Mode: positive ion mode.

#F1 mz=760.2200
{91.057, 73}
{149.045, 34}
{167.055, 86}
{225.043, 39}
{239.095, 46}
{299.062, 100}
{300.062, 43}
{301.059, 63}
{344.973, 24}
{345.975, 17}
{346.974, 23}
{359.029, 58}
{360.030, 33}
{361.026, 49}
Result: Not annotated. Observed at 24.2 min.

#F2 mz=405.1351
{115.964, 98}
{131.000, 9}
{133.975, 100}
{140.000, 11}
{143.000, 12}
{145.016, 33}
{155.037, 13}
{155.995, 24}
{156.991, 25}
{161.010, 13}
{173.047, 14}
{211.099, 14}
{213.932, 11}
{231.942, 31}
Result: Unknown. Observed at 24.2 min.

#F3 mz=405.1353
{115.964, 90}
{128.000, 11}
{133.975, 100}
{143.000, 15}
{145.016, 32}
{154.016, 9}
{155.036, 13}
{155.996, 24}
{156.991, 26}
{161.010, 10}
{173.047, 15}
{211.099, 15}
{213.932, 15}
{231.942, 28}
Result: No annotation. Observed at 24.3 min.

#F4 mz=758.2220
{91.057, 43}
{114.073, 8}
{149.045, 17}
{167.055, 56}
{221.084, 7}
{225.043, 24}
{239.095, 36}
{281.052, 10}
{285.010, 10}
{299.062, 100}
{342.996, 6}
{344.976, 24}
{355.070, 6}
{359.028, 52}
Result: Not annotated. Observed at 24.3 min.

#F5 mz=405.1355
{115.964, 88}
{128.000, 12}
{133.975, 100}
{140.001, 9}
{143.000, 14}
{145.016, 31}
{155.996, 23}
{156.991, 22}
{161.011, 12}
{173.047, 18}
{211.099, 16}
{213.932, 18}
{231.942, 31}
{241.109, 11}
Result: Unknown. Observed at 24.4 min.

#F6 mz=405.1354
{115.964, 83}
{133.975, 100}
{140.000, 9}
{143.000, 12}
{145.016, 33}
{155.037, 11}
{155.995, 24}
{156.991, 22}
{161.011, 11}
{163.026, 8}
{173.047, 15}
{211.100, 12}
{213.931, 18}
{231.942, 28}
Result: Unassigned. Observed at 24.4 min.

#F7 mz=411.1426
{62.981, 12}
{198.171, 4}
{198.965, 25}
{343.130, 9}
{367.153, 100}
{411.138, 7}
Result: No confident match or formula. Observed at 24.5 min.

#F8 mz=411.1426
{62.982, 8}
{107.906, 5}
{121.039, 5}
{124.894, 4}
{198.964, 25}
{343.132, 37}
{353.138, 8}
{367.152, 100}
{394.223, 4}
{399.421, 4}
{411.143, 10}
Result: No annotation. Observed at 24.6 min.

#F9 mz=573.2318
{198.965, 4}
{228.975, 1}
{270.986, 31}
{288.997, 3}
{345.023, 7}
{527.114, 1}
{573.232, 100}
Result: No annotation. Observed at 24.8 min.

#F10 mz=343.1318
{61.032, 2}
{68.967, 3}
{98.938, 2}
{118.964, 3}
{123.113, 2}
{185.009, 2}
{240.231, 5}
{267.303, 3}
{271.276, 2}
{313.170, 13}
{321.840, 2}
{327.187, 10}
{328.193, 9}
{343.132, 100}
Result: Unknown. Observed at 24.9 min.

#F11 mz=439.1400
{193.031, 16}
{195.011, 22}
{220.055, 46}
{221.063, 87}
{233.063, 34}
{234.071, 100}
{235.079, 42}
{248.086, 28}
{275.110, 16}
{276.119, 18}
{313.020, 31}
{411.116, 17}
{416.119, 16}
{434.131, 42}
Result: Unassigned. Observed at 24.9 min.

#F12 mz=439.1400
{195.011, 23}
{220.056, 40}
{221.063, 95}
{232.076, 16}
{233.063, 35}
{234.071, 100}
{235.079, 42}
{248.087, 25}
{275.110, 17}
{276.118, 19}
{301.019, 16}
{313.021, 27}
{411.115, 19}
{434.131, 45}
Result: No annotation. Observed at 24.9 min.

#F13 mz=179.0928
{95.060, 12} <C5H7N2+ loss of C3H4N2O>
{137.082, 100} <C6H9N4+ loss of C2H2O>
Result: C8H11N4O+; most likely C8H10N4O as [M+H]+. No structure assigned. Estimated probability 0.90. Observed at 25.1 min.

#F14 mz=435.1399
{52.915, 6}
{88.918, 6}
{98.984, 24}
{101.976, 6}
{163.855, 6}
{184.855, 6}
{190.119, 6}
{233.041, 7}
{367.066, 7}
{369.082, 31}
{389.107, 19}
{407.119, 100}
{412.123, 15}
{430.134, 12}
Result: Not annotated. Observed at 25.4 min.

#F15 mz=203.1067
{105.070, 3} <C8H9+ loss of C5H6O2>
{133.065, 4} <C9H9O+ loss of C4H6O>
{133.101, 6} <C10H13+ loss of C3H2O2>
{143.085, 4} <C11H11+ loss of C2H4O2>
{147.081, 5} <C10H11O+ loss of C3H4O>
{147.117, 5} <C11H15+ loss of C2O2>
{157.101, 10} <C12H13+ loss of CH2O2>
{159.117, 4} <C12H15+ loss of CO2>
{161.096, 84} <C11H13O+ loss of C2H2O>
{175.075, 9} <C11H11O2+ loss of C2H4>
{175.112, 21} <C12H15O+ loss of CO>
{185.097, 4} <C13H13O+ loss of H2O>
{203.107, 100} <C13H15O2+ precursor>
Result: Ion formula C13H15O2+; adduct and structure open. Estimated probability 1.00. Observed at 25.5 min.

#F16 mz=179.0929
{95.060, 12} <C5H7N2+ loss of C3H4N2O>
{133.101, 4}
{137.082, 100} <C6H9N4+ loss of C2H2O>
Result: Ion formula C8H11N4O+; adduct and structure open. Estimated probability 1.00. Observed at 25.6 min.

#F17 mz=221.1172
{121.065, 13} <C8H9O+>
{133.101, 6} <C10H13+ loss of C3H4O3>
{137.060, 10} <C8H9O2+ loss of C5H8O>
{149.024, 17} <C8H5O3+ loss of C5H12>
{161.060, 9} <C10H9O2+ loss of C3H8O>
{161.096, 15} <C11H13O+ loss of C2H4O2>
{165.055, 80} <C9H9O3+ loss of C4H8>
{175.075, 8} <C11H11O2+ loss of C2H6O>
{175.112, 13} <C12H15O+ loss of CH2O2>
{175.148, 8}
{179.107, 87} <C11H15O2+ loss of C2H2O>
{193.121, 11}
{203.106, 16} <C13H15O2+ loss of H2O>
{221.116, 100} <C13H17O3+ precursor>
Result: Ion formula C13H17O3+; adduct and structure open. Estimated probability 1.00. Observed at 25.7 min.

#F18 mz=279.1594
{99.111, 22}
{149.024, 100} <C8H5O3+>
{151.075, 32} <C9H11O2+>
{159.080, 35} <C11H11O+>
{171.008, 23}
{173.096, 39} <C12H13O+>
{191.106, 38} <C12H15O2+ loss of C4H8O2>
{201.126, 26} <C14H17O+ loss of C2H6O3>
{215.106, 23} <C14H15O2+ loss of C2H8O2>
{216.239, 22}
{221.044, 47}
{233.117, 40} <C14H17O3+ loss of C2H6O>
{233.154, 34} <C15H21O2+ loss of CH2O2>
{247.168, 32}
Result: Ion formula C16H23O4+; adduct and structure open. Class: Benzene and substituted derivatives. Estimated probability 0.94. Observed at 26.5 min.

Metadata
Source given for the study: environmental samples
Mass spectrometer: Q Exactive
Preparation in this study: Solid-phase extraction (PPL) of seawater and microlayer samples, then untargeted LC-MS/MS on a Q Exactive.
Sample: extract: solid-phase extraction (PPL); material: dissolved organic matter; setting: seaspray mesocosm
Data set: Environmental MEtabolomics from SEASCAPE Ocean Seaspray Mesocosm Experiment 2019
